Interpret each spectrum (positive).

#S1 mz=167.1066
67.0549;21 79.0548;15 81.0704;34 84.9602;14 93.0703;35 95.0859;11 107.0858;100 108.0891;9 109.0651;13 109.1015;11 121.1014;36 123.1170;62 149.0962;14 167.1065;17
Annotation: Ion C10H15O2+, likely [M+H]+ of C10H14O2; structure open. Eluted at 169 s.
Peaks:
167.1065: C10H15O2+ (precursor)
149.0962: C10H13O+ loss of H2O
123.1170: C9H15+ loss of CO2
109.1015: C8H13+ loss of C2H2O2
109.0651: C7H9O+ loss of C3H6O
107.0858: C8H11+ loss of C2H4O2
95.0859: C7H11+ loss of C3H4O2
93.0703: C7H9+ loss of C3H6O2
81.0704: C6H9+ loss of C4H6O2
79.0548: C6H7+ loss of C4H8O2
67.0549: C5H7+

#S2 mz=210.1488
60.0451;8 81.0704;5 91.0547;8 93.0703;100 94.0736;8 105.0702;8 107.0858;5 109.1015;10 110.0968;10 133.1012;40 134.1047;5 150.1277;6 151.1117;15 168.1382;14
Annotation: Composition C12H20NO2+; not identified further. Eluted at 172 s.
Peaks:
168.1382: C10H18NO+ loss of C2H2O
151.1117: C10H15O+ loss of C2H5NO
150.1277: C10H16N+ loss of C2H4O2
110.0968: C7H12N+
109.1015: C8H13+
107.0858: C8H11+
105.0702: C8H9+
93.0703: C7H9+
91.0547: C7H7+
81.0704: C6H9+
60.0451: C2H6NO+

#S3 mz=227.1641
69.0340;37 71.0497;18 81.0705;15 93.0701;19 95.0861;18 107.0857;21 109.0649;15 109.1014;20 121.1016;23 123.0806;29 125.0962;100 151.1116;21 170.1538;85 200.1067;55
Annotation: Ion C13H23O3+, likely [M+H]+ of C13H22O3; structure open. Eluted at 172 s.
Peaks:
151.1116: C10H15O+ loss of C3H8O2
125.0962: C8H13O+
123.0806: C8H11O+
109.1014: C8H13+
109.0649: C7H9O+
107.0857: C8H11+
95.0861: C7H11+
93.0701: C7H9+
81.0705: C6H9+
71.0497: C4H7O+
69.0340: C4H5O+
Candidates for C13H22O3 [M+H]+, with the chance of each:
CC1=CC(O)CC(C)(C)C1(O)C=CC(C)O 0.35
other 0.65

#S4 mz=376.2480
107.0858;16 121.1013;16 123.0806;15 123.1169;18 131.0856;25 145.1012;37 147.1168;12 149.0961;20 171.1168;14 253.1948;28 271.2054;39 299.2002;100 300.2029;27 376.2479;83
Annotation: Composition C22H34NO4+; not identified further. Likely class: Prenol lipids. Eluted at 174 s.
Peaks:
376.2479: C22H34NO4+ (precursor)
299.2002: C20H27O2+ loss of C2H7NO2
271.2054: C19H27O+
253.1948: C19H25+
171.1168: C13H15+
149.0961: C10H13O+
123.1169: C9H15+
123.0806: C8H11O+
107.0858: C8H11+

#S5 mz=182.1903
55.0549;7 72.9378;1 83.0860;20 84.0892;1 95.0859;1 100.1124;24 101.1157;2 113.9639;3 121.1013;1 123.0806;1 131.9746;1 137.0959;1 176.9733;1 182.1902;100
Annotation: Composition C12H24N+; not identified further. Likely class: Organonitrogen compounds. Eluted at 174 s.
Peaks:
182.1902: C12H24N+ (precursor)
100.1124: C6H14N+ loss of C6H10
95.0859: C7H11+ loss of C5H13N
83.0860: C6H11+ loss of C6H13N
55.0549: C4H7+

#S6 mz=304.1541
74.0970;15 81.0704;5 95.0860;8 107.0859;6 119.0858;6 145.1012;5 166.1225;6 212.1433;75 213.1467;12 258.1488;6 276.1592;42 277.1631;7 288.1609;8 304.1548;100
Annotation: Composition C17H22NO4+; not identified further. Eluted at 174 s.
Peaks:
304.1548: C17H22NO4+ (precursor)
276.1592: C16H22NO3+ loss of CO
258.1488: C16H20NO2+ loss of CH2O2
212.1433: C15H18N+ loss of C2H4O4
166.1225: C10H16NO+
119.0858: C9H11+
107.0859: C8H11+
95.0860: C7H11+
81.0704: C6H9+
74.0970: C4H12N+

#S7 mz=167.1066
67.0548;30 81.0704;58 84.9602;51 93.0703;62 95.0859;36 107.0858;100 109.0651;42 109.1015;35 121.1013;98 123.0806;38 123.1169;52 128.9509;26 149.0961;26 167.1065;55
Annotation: Composition C10H15O2+; not identified further. Eluted at 174 s.
Peaks:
167.1065: C10H15O2+ (precursor)
149.0961: C10H13O+ loss of H2O
123.1169: C9H15+ loss of CO2
123.0806: C8H11O+ loss of C2H4O
109.1015: C8H13+ loss of C2H2O2
109.0651: C7H9O+ loss of C3H6O
107.0858: C8H11+ loss of C2H4O2
95.0859: C7H11+ loss of C3H4O2
93.0703: C7H9+ loss of C3H6O2
81.0704: C6H9+ loss of C4H6O2
67.0548: C5H7+

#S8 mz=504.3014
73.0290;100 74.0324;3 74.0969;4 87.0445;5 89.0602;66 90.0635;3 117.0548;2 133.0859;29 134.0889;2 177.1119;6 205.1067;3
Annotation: Ion C21H46NO12+, likely [M+NH4]+ of C21H42O12; structure open. Likely class: Carboxylic acids and derivatives. Eluted at 175 s.
Peaks:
177.1119: C8H17O4+
89.0602: C4H9O2+
87.0445: C4H7O2+
73.0290: C3H5O2+

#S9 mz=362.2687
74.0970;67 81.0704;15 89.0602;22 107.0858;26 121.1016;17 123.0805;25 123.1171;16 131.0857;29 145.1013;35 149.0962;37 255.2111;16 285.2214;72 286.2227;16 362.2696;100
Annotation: Composition C22H36NO3+; not identified further. Eluted at 176 s.
Peaks:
362.2696: C22H36NO3+ (precursor)
285.2214: C20H29O+ loss of C2H7NO2
255.2111: C19H27+
149.0962: C10H13O+
123.1171: C9H15+
123.0805: C8H11O+
107.0858: C8H11+
81.0704: C6H9+
74.0970: C4H12N+

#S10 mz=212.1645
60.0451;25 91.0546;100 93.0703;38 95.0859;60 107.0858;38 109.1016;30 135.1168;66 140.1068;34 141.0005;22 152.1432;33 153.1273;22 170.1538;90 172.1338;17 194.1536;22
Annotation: Composition C12H22NO2+; not identified further. Eluted at 177 s.
Peaks:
194.1536: C12H20NO+ loss of H2O
172.1338: C9H18NO2+ loss of C3H4
170.1538: C10H20NO+ loss of C2H2O
153.1273: C10H17O+ loss of C2H5NO
152.1432: C10H18N+ loss of C2H4O2
140.1068: C8H14NO+ loss of C4H8O
135.1168: C10H15+ loss of C2H7NO2
109.1016: C8H13+
107.0858: C8H11+
95.0859: C7H11+
93.0703: C7H9+
91.0546: C7H7+
60.0451: C2H6NO+

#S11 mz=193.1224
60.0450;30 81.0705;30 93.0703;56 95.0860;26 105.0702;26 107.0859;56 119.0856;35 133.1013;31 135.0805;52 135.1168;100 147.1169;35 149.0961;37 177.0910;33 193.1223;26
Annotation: Composition C12H17O2+; not identified further. Eluted at 177 s.
Peaks:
193.1223: C12H17O2+ (precursor)
177.0910: C11H13O2+ loss of CH4
149.0961: C10H13O+ loss of C2H4O
135.1168: C10H15+ loss of C2H2O2
135.0805: C9H11O+ loss of C3H6O
119.0856: C9H11+ loss of C3H6O2
107.0859: C8H11+ loss of C4H6O2
105.0702: C8H9+ loss of C4H8O2
95.0860: C7H11+ loss of C5H6O2
93.0703: C7H9+
81.0705: C6H9+

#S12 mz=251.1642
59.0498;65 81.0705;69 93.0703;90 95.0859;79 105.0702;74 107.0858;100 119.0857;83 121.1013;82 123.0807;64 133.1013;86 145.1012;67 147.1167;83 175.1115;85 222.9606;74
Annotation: Composition C15H23O3+; not identified further. Eluted at 177 s.
Peaks:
175.1115: C12H15O+ loss of C3H8O2
123.0807: C8H11O+
119.0857: C9H11+
107.0858: C8H11+
105.0702: C8H9+
95.0859: C7H11+
93.0703: C7H9+
81.0705: C6H9+
59.0498: C3H7O+

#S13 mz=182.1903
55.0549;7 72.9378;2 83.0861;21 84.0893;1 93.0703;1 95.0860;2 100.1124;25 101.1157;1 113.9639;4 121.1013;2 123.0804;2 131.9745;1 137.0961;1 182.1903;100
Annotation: Composition C12H24N+; not identified further. Likely class: Organonitrogen compounds. Eluted at 179 s.
Peaks:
182.1903: C12H24N+ (precursor)
100.1124: C6H14N+ loss of C6H10
95.0860: C7H11+ loss of C5H13N
93.0703: C7H9+ loss of C5H15N
83.0861: C6H11+ loss of C6H13N
55.0549: C4H7+

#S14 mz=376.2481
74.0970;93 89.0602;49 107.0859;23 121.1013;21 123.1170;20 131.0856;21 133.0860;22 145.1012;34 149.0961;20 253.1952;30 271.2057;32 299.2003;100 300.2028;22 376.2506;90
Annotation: Composition C22H34NO4+; not identified further. Likely class: Prenol lipids. Eluted at 179 s.
Peaks:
376.2506: C22H34NO4+ (precursor)
299.2003: C20H27O2+ loss of C2H7NO2
271.2057: C19H27O+
253.1952: C19H25+
149.0961: C10H13O+
123.1170: C9H15+
107.0859: C8H11+

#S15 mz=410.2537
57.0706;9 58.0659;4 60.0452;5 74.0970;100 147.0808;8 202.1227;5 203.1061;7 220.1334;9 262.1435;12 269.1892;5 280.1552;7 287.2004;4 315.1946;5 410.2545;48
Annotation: Composition C22H36NO6+; not identified further. Eluted at 180 s.
Peaks:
410.2545: C22H36NO6+ (precursor)
287.2004: C19H27O2+
280.1552: C15H22NO4+
262.1435: C15H20NO3+
220.1334: C13H18NO2+
203.1061: C13H15O2+
202.1227: C13H16NO+
147.0808: C10H11O+
74.0970: C4H12N+
60.0452: C2H6NO+
58.0659: C3H8N+
57.0706: C4H9+

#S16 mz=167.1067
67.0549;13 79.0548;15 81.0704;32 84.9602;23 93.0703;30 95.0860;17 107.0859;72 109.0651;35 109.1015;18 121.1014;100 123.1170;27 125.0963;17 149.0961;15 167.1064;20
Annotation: Composition C10H15O2+; not identified further. Eluted at 180 s.
Peaks:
167.1064: C10H15O2+ (precursor)
149.0961: C10H13O+ loss of H2O
125.0963: C8H13O+ loss of C2H2O
123.1170: C9H15+ loss of CO2
109.1015: C8H13+ loss of C2H2O2
109.0651: C7H9O+ loss of C3H6O
107.0859: C8H11+ loss of C2H4O2
95.0860: C7H11+ loss of C3H4O2
93.0703: C7H9+ loss of C3H6O2
81.0704: C6H9+ loss of C4H6O2
79.0548: C6H7+ loss of C4H8O2
67.0549: C5H7+

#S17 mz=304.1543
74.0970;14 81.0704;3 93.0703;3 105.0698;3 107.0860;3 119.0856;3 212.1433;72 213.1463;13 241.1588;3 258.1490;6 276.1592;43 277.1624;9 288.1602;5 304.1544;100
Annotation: Composition C17H22NO4+; not identified further. Eluted at 180 s.
Peaks:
304.1544: C17H22NO4+ (precursor)
276.1592: C16H22NO3+ loss of CO
258.1490: C16H20NO2+ loss of CH2O2
212.1433: C15H18N+ loss of C2H4O4
119.0856: C9H11+
107.0860: C8H11+
105.0698: C8H9+
93.0703: C7H9+
81.0704: C6H9+
74.0970: C4H12N+

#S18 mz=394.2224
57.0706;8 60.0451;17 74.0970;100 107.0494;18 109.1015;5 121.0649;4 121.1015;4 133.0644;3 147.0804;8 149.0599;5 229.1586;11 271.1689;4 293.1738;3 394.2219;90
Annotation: Tentative composition C21H32NO6+. Eluted at 183 s.
Peaks:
394.2219: C21H32NO6+ (precursor)
271.1689: C18H23O2+
229.1586: C16H21O+
149.0599: C9H9O2+
147.0804: C10H11O+
109.1015: C8H13+
107.0494: C7H7O+
74.0970: C4H12N+
60.0451: C2H6NO+
57.0706: C4H9+

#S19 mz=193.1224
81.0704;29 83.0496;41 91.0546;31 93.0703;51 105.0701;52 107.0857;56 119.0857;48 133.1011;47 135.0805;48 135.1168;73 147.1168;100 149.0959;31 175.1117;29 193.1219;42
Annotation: Composition C12H17O2+; not identified further. Eluted at 183 s.
Peaks:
193.1219: C12H17O2+ (precursor)
175.1117: C12H15O+ loss of H2O
149.0959: C10H13O+ loss of C2H4O
135.1168: C10H15+ loss of C2H2O2
135.0805: C9H11O+ loss of C3H6O
119.0857: C9H11+ loss of C3H6O2
107.0857: C8H11+ loss of C4H6O2
105.0701: C8H9+ loss of C4H8O2
93.0703: C7H9+
91.0546: C7H7+
83.0496: C5H7O+
81.0704: C6H9+

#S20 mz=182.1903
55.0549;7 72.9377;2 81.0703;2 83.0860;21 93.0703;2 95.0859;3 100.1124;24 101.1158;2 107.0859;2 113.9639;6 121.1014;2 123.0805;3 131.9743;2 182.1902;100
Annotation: Composition C12H24N+; not identified further. Likely class: Organonitrogen compounds. Eluted at 185 s.
Peaks:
182.1902: C12H24N+ (precursor)
100.1124: C6H14N+ loss of C6H10
95.0859: C7H11+ loss of C5H13N
93.0703: C7H9+ loss of C5H15N
83.0860: C6H11+ loss of C6H13N
81.0703: C6H9+
55.0549: C4H7+

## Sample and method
Source given for the study: environmental samples
Instrument: Q Exactive HF
Preparation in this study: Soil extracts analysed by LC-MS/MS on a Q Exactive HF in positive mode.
Study design: Non-targeted LC-MS/MS profiling of the soil metabolome from a forest, sampled. The runs are soil samples with blanks and pooled QC; no treatment groups are defined.
Sample: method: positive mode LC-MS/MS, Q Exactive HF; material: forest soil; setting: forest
Dataset: Tuebingen Forest Soil Meta-Metabolome
Repository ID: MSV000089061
